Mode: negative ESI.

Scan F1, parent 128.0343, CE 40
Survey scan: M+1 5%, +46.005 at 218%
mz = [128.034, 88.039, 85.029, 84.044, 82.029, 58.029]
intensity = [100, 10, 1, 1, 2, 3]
annotation = ["precursor", "", "C4H5O2- loss of HNCO", "C4H6NO- loss of CO2", "C4H4NO- loss of CH2O2", "C2H4NO- loss of C3H2O2"]
Interpretation: Ion formula C5H6NO3-; adduct and structure open. RT 0.6 min.

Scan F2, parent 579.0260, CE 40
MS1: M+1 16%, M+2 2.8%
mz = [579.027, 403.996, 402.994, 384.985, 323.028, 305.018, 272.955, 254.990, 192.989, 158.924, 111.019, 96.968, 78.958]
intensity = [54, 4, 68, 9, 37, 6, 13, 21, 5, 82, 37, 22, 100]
annotation = ["precursor", "", "", "C14H11O9P2- loss of CH10N2O9", "C7H17O10P2-", "C7H15O9P2-", "C5H7O9P2-", "", "C5H6O6P-", "", "C4H3N2O2-", "H2O4P-", "O3P-"]
Interpretation: [M-H]-, C15H22N2O18P2, O=C(O)C1OC(OP(=O)(O)OP(=O)(O)OCC2OC(n3ccc(O)nc3=O)C(O)C2O)C(O)C(O)C1O, Uridine 5'-diphosphoglucuronic acid [level 2] A positional isomer or stereoisomer could give the same spectrum. RT 0.7 min.

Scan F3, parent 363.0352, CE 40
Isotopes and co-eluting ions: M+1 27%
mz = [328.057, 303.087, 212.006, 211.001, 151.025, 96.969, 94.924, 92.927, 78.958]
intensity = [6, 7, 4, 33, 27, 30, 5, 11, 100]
annotation = ["", "", "", "C6H4N4O3P- loss of C4H8O6", "C5H3N4O2-", "H2O4P-", "", "", "O3P-"]
Interpretation: Level 3: C10H13N4O9P | [M-H]- | Xanthosine 5'-monophosphate or isomer | O=P(O)(O)OCC1OC(n2cnc3c(O)nc(O)nc32)C(O)C1O. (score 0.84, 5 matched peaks). RT 0.8 min.

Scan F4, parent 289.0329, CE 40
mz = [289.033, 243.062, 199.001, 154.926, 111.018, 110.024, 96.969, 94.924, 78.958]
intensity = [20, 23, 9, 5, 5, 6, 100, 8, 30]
annotation = ["precursor", "", "", "", "", "", "H2O4P- loss of C7H12O6", "", "O3P-"]
Interpretation: Likely formula C7H15O10P ([M-H]-, ion C7H14O10P-). RT 1.0 min.
Ranked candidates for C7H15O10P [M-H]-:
- Sedoheptulose 7-phosphate, O=C(CO)C(O)C(O)C(O)C(O)COP(=O)(O)O: 30%
- O=P(O)(O)OCC1OC(O)(CO)C(O)C(O)C1O: 3%
- something else: 67%

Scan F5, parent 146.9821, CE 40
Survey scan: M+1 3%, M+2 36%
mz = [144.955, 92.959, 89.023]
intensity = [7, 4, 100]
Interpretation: Not annotated. RT 0.7 min.

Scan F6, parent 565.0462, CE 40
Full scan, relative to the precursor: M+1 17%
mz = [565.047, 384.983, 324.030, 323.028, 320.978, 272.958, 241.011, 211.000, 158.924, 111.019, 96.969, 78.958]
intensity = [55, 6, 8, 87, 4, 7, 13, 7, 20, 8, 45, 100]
annotation = ["precursor", "", "", "C7H17O10P2-", "", "", "C6H10O8P-", "C5H8O7P-", "", "C4H3N2O2-", "H2O4P-", "O3P-"]
Interpretation: Uridine diphosphate glucose, C15H24N2O17P2, [M-H]-, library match (level 2). SMILES O=c1ccn(C2OC(COP(=O)(O)OP(=O)(O)OC3OC(CO)C(O)C(O)C3O)C(O)C2O)c(=O)[nH]1 Regioisomers cannot be ruled out by MS2. RT 0.6 min.

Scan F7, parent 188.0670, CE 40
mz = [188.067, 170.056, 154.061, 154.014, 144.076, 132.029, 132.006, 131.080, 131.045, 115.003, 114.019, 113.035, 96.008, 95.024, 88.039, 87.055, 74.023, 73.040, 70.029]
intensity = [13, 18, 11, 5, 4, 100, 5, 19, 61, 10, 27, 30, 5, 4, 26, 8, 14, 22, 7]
annotation = ["precursor", "C6H8N3O3- loss of H2O", "", "", "C5H10N3O2- loss of CO2", "C4H6NO4- loss of C2H4N2", "", "", "C4H7N2O3- loss of C2H3NO", "C4H3O4- loss of C2H7N3", "C4H4NO3- loss of C2H6N2O", "C4H5N2O2- loss of C2H5NO2", "C4H2NO2- loss of C2H8N2O2", "C4H3N2O- loss of C2H7NO3", "C3H6NO2- loss of C3H4N2O2", "C3H7N2O- loss of C3H3NO3", "C2H4NO2- loss of C4H6N2O2", "C2H5N2O- loss of C4H5NO3", "C3H4NO- loss of C3H6N2O3"]
Interpretation: Likely formula C6H11N3O4 ([M-H]-, ion C6H10N3O4-). RT 0.5 min.
Ranked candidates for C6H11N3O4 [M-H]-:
- Glycyl-asparagine, NCC(=O)NC(CC(N)=O)C(=O)O: 8%
- Gly-Gly-Gly, NCC(=O)NCC(=O)NCC(=O)O: 7%
- something else: 85%

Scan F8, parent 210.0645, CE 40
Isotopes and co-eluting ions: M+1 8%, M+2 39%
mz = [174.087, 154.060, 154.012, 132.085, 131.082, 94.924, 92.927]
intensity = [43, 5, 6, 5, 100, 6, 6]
annotation = ["C6H12N3O3- loss of HCl", "", "", "", "C5H11N2O2- (*NCCCC(N)C(=O)O)", "", ""]
Interpretation: Best structure, with high confidence: Citrulline, NC(=O)NCCCC(N)C(=O)O (C6H13N3O3, [M+Cl]-). RT 0.5 min.
Ranked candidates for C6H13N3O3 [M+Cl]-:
- Citrulline, NC(=O)NCCCC(N)C(=O)O: 98%
- something else: 2%

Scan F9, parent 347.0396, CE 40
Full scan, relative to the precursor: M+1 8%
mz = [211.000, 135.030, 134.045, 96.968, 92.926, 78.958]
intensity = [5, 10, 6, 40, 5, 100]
annotation = ["C5H8O7P- (*C1OC(COP(=O)(O)O)C(O)C1O)", "", "", "H2O4P- dihydrogen phosphate", "", "O3P- metaphosphate"]
Interpretation: [M-H]- of Inosine-5'-monophosphate (C10H13N4O8P); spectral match. O=P(O)(O)OCC1OC(n2cnc3c(O)ncnc32)C(O)C1O. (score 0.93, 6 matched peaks). RT 0.7 min.

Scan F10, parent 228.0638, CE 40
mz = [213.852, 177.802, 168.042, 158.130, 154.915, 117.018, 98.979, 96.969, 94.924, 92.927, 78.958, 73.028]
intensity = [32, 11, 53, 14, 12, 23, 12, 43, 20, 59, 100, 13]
annotation = ["", "", "C4H11NO4P- loss of C2H4O2", "", "", "", "", "H2O4P- loss of C6H13NO2", "", "", "O3P- loss of C6H15NO3", "C3H5O2- loss of C3H10NO4P"]
Interpretation: Ion formula C6H15NO6P-; adduct and structure open. Class: Organic phosphoric acids and derivatives. RT 0.9 min.

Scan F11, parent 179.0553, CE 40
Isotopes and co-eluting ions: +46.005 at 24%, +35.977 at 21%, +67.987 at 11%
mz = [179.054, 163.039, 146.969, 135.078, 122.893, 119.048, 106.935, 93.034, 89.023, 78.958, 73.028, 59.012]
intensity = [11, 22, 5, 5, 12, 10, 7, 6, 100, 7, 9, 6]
annotation = ["precursor", "", "", "", "", "", "", "", "C3H5O3- loss of C3H6O3", "", "", ""]
Interpretation: Ion formula C6H11O6-; adduct and structure open. RT 0.7 min.

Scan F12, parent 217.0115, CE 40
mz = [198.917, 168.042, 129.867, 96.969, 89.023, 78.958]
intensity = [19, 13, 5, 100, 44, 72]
annotation = ["", "", "", "H2O4P- loss of C4H8O4", "C3H5O3- loss of CH5O5P", "O3P- loss of C4H10O5"]
Interpretation: Ion formula C4H10O8P-; adduct and structure open. RT 0.7 min.

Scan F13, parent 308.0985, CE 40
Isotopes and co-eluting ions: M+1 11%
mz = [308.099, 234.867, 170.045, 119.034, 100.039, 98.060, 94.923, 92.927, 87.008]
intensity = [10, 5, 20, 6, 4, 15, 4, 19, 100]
annotation = ["precursor", "", "C7H8NO4- loss of C4H10O5", "C4H7O4- loss of C7H11NO5", "C4H6NO2-", "C5H8NO-", "", "", "C3H3O3-"]
Interpretation: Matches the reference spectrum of N-acetylneuraminate. Formula C11H19NO9, ion [M-H]-, structure CC(=O)NC1C(O)CC(O)(C(=O)O)OC1C(O)C(O)CO. The spectrum does not separate it from Aceneuramic acid (CC(=O)NC(C(O)CC(=O)C(=O)O)C(O)C(O)C(O)CO). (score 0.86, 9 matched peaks). RT 0.5 min.

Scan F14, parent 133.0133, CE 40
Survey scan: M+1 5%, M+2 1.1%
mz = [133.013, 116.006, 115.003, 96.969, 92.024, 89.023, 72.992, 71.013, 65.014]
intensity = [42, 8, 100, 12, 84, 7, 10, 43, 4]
annotation = ["precursor", "", "C4H3O4- loss of H2O", "", "", "C3H5O3- loss of CO2", "C2HO3- loss of C2H4O2", "C3H3O2- loss of CH2O3", ""]
Interpretation: Ion formula C4H5O5-; adduct and structure open. RT 0.6 min.

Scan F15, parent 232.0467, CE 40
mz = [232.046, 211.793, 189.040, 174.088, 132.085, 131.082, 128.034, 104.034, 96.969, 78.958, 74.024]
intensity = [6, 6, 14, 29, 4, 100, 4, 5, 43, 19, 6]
annotation = ["precursor", "", "C5H11ClN2NaO2- loss of HNCO", "C6H12N3O3- loss of ClNa", "", "C5H11N2O2- loss of CHClNNaO", "C5H6NO3- loss of CH6ClN2Na", "C3H6NO3- loss of C3H6ClN2Na", "CH2ClO3- loss of C5H10N3Na", "CClO2- loss of C5H12N3NaO", "C2H4NO2- loss of C4H8ClN2NaO"]
Interpretation: Ion formula C6H12ClN3NaO3-; adduct and structure open. Another ion of the same compound would help confirm this. RT 0.5 min.

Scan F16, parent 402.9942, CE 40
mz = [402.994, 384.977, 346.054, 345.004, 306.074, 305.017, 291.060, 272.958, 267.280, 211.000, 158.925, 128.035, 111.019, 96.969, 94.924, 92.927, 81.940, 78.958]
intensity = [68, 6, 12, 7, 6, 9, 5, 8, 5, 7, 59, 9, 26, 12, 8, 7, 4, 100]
annotation = ["precursor", "", "", "", "", "C9H10N2O8P- (*P(=O)(O)OCC1OC(n2ccc(=O)[nH]c2=O)C(O)C1O)", "", "", "", "", "", "", "C4H3N2O2- (*n1ccc(=O)[nH]c1=O)", "H2O4P- dihydrogen phosphate", "", "", "", "O3P- metaphosphate"]
Interpretation: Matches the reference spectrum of Uridine 5'-diphosphate. Formula C9H14N2O12P2, ion [M-H]-, structure O=c1ccn(C2OC(COP(=O)(O)OP(=O)(O)O)C(O)C2O)c(=O)[nH]1. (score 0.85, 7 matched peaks). RT 0.7 min.

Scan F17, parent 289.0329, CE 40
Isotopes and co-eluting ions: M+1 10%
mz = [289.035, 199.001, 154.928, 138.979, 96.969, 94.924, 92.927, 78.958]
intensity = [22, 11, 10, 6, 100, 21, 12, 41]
annotation = ["", "C4H8O7P- loss of C3H6O3", "", "C2H4O5P- loss of C5H10O5", "H2O4P- loss of C7H12O6", "", "", "O3P-"]
Interpretation: Likely formula C7H15O10P ([M-H]-, ion C7H14O10P-). RT 0.6 min.
Ranked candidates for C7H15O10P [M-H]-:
- O=CC(O)C(O)C(O)C(O)C(O)COP(=O)(O)O: 11%
- O=P(O)(O)OCC1OC(O)(CO)C(O)C(O)C1O: 6%
- something else: 83%

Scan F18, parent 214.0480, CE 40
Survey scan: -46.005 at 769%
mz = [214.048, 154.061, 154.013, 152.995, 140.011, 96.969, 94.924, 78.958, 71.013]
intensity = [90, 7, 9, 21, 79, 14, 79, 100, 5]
annotation = ["precursor", "", "", "C3H6O5P- loss of C2H7NO", "C2H7NO4P- loss of C3H6O2", "H2O4P- loss of C5H11NO2", "", "O3P- loss of C5H13NO3", "C3H3O2- loss of C2H10NO4P"]
Interpretation: Ion formula C5H13NO6P-; adduct and structure open. RT 0.5 min.

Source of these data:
Sample origin: Homo sapiens
Instrument: Thermo Q Exactive HF-X Orbitrap
Preparation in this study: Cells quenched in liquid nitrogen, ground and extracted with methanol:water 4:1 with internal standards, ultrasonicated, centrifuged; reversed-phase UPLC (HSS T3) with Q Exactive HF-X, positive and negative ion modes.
Material: gastric cancer cells
Genotype: non-targeting control shRNA
Strain: SNU-668 Erastin-resistant
Method: negative ion mode
This injection: sample source: NC5
Title: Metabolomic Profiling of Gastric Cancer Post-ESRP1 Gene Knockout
